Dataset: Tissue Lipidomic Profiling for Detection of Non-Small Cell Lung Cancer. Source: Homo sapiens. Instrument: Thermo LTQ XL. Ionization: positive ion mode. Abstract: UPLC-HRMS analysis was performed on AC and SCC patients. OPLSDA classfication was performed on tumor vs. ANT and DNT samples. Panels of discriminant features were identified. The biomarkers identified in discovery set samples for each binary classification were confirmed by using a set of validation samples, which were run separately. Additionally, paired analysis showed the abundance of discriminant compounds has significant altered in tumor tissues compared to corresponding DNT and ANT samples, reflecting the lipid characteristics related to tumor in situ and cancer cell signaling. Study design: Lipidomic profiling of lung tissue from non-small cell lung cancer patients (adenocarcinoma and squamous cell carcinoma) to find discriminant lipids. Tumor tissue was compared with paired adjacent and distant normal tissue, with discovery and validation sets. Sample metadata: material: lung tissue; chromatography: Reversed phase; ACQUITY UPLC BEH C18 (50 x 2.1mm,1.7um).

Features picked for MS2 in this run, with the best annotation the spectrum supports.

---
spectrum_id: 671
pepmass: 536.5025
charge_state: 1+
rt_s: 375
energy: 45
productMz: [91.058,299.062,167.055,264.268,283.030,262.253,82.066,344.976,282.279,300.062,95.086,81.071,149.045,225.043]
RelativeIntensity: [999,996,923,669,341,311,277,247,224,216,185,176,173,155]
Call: Lipid: Cer 34:2;O2 (C34H65NO3, [M+H]+). Sum composition; the individual chains are not resolved.

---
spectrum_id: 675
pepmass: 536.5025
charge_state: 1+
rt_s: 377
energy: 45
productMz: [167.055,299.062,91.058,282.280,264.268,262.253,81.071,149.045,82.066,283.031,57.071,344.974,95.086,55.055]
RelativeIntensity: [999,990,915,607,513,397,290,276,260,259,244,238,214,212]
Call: Lipid: Cer 34:2;O2 (C34H65NO3, [M+H]+).

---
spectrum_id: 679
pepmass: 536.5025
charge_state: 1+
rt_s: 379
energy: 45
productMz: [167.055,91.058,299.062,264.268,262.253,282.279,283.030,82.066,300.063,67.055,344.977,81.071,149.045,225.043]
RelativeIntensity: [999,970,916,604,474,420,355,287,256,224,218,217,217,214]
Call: Fragments are those of a ceramide. Mass fits Cer 34:2;O2, C34H65NO3, as [M+H]+.

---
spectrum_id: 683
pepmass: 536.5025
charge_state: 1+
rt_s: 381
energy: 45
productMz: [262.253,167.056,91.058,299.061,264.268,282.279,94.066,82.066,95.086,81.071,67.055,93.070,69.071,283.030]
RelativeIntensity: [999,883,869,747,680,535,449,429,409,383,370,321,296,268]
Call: Peaks explained: 264.268 C18H34N+, 262.253 C18H32N+. [M+H]+ of Cer 34:2;O2, C34H65NO3 (rule-based lipid annotation).

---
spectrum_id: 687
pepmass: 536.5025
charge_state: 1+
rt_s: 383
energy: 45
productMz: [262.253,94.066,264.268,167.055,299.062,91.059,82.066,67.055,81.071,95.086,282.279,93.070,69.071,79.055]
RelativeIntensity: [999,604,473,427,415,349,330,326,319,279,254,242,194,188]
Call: Fragment formulas: 264.268 C18H34N+, 262.253 C18H32N+, 94.066 C6H8N+, 82.066 C5H8N+, 81.071 C6H9+, 67.055 C5H7+. Level 3: Cer 34:2;O2 | C34H65NO3 | [M+H]+. Sum composition; the individual chains are not resolved.

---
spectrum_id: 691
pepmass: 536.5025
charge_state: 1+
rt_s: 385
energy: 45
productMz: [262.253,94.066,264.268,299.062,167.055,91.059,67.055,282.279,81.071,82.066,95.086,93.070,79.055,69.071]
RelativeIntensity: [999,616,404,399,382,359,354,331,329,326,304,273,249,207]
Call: Fragment formulas: 282.279 C18H36NO+, 264.268 C18H34N+, 262.253 C18H32N+, 94.066 C6H8N+, 81.071 C6H9+, 67.055 C5H7+. ceramide; Cer 34:2;O2; C34H65NO3; [M+H]+.

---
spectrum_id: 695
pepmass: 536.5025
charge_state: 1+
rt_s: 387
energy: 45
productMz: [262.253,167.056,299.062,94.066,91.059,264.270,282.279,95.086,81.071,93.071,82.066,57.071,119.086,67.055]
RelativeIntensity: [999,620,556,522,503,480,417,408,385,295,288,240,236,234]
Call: Main product ions: 282.279 C18H36NO+, 262.253 C18H32N+, 95.086 C7H11+, 94.066 C6H8N+. Cer 34:2;O2, C34H65NO3, [M+H]+; ceramide by its class-specific fragments.

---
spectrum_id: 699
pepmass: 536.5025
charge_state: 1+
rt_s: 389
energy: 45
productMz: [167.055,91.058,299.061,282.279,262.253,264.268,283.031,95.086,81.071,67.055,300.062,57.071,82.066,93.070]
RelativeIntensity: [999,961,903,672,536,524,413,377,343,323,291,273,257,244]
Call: Level 3: Cer 34:2;O2 | C34H65NO3 | [M+H]+.

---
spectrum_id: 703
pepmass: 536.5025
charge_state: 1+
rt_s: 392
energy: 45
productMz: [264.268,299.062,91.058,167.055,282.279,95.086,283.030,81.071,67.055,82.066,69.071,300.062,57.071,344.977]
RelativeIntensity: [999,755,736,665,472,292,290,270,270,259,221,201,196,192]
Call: [M+H]+ of Cer 18:1;O2/16:1, C34H65NO3 (rule-based lipid annotation).

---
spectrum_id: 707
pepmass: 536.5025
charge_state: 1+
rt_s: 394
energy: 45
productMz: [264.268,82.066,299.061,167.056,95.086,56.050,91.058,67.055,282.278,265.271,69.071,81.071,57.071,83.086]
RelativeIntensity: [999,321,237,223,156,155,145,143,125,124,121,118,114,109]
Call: Main product ions: 264.268 C18H34N+, 95.086 C7H11+, 82.066 C5H8N+. ceramide; Cer 18:1;O2/16:1; C34H65NO3; [M+H]+.

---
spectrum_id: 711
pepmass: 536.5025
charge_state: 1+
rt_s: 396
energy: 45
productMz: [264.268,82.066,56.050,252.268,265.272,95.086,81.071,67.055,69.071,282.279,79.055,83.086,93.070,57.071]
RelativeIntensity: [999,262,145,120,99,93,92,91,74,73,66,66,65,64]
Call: Assigned ions: 264.268 C18H34N+, 252.268 C17H34N+, 82.066 C5H8N+, 56.050 C3H6N+. ceramide; Cer 18:1;O2/16:1; C34H65NO3; [M+H]+.

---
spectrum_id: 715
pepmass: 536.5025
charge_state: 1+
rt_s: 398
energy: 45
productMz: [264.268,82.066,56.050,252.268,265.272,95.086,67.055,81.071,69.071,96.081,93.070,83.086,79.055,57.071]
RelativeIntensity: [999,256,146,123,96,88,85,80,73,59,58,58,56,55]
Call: Level 3: Cer 18:1;O2/16:1 | C34H65NO3 | [M+H]+.

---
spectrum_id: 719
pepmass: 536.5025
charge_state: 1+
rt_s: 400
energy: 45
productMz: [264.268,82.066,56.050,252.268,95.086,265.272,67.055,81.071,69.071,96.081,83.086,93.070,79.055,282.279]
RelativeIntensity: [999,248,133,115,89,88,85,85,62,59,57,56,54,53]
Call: Assigned ions: 264.268 C18H34N+, 252.268 C17H34N+, 95.086 C7H11+, 82.066 C5H8N+, 81.071 C6H9+, 67.055 C5H7+. ceramide; Cer 18:1;O2/16:1; C34H65NO3; [M+H]+. Double-bond positions are not determined.

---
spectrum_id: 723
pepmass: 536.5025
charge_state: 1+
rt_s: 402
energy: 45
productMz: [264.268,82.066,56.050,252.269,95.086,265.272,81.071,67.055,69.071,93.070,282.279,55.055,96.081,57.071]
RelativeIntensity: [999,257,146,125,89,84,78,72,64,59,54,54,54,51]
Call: Fragments are those of a ceramide. Mass fits Cer 18:1;O2/16:1, C34H65NO3, as [M+H]+. Double-bond positions are not determined.

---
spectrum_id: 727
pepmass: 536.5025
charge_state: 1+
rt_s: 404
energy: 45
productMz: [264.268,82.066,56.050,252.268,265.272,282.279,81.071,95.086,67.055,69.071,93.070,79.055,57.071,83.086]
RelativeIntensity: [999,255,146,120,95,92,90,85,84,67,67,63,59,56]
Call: Level 3: Cer 18:1;O2/16:1 | C34H65NO3 | [M+H]+.

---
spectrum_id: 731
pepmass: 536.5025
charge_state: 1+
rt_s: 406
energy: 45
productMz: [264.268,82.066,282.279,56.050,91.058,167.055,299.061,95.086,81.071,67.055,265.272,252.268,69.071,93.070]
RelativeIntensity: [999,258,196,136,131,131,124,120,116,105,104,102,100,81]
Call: Fragments are those of a ceramide. Mass fits Cer 18:1;O2/16:1, C34H65NO3, as [M+H]+. Double-bond positions are not determined.

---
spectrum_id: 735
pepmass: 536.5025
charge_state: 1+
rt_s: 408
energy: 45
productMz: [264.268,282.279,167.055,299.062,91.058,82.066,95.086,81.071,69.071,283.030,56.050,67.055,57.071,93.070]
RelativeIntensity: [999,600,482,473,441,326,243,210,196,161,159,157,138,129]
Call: ceramide; Cer 18:1;O2/16:1; C34H65NO3; [M+H]+.

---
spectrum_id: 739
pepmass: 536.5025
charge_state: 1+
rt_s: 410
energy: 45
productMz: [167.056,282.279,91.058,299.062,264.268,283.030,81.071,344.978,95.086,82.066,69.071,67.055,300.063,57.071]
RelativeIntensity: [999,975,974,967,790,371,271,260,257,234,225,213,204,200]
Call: Main product ions: 282.279 C18H36NO+, 264.268 C18H34N+, 95.086 C7H11+, 82.066 C5H8N+. Cer 18:1;O2/16:1, C34H65NO3, [M+H]+; ceramide by its class-specific fragments.

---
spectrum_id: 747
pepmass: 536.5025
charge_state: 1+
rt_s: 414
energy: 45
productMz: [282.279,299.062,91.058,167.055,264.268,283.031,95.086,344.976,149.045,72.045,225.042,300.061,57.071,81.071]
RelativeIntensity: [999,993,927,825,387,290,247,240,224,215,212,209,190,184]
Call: Assigned ions: 282.279 C18H36NO+, 264.268 C18H34N+, 95.086 C7H11+, 81.071 C6H9+, 72.045 C3H6NO+. Cer 18:1;O2/16:1, C34H65NO3, [M+H]+; ceramide by its class-specific fragments. Double-bond positions are not determined.

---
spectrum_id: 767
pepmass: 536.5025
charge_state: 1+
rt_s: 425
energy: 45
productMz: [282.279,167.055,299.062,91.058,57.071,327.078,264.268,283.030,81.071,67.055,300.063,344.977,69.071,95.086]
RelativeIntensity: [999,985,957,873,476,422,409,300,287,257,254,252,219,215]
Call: ceramide; Cer 18:1;O2/16:1; C34H65NO3; [M+H]+.
